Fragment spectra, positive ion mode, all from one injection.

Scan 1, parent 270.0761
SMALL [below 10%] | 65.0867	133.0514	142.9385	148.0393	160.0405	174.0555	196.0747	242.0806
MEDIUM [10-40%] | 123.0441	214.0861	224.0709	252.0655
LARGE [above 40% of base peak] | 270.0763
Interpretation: Fragments: 224.0709 C14H10NO2+, 214.0861 C13H12NO2+, 123.0441 C7H7O2+. Likely formula C15H11NO4 ([M+H]+, ion C15H12NO4+). Estimated probability 0.78. Observed at 238 s.
Candidates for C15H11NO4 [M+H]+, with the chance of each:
O=C1Nc2ccc(O)cc2C1=Cc1cc(O)ccc1O: 0.25
O=C1Nc2ccc(O)cc2C1=Cc1ccc(O)c(O)c1: 0.18
O=C1C(=Cc2ccc(O)cc2O)Nc2cc(O)ccc21: 0.07
not listed: 0.50

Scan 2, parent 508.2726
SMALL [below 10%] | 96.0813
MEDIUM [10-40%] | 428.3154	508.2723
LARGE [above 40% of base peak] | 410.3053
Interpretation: Fragments: 428.3154 C27H42NO3+, 410.3053 C27H40NO2+. Likely formula C27H41NO6S ([M+H]+, ion C27H42NO6S+). Likely class: Steroids and steroid derivatives. Estimated probability 0.93. Observed at 240 s.

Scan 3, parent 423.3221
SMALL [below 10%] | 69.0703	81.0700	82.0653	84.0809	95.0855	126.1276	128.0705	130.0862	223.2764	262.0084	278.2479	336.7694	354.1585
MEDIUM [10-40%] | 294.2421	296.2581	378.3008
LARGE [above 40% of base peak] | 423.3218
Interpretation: Assigned ions: 378.3008 C23H40NO3+, 296.2581 C18H34NO2+, 294.2421 C18H32NO2+. Best ion formula, uncertain: C24H43N2O4+. Estimated probability 0.86. Observed at 243 s.

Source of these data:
Source given for the study: environmental samples
Mass spectrometer: Q Exactive
Study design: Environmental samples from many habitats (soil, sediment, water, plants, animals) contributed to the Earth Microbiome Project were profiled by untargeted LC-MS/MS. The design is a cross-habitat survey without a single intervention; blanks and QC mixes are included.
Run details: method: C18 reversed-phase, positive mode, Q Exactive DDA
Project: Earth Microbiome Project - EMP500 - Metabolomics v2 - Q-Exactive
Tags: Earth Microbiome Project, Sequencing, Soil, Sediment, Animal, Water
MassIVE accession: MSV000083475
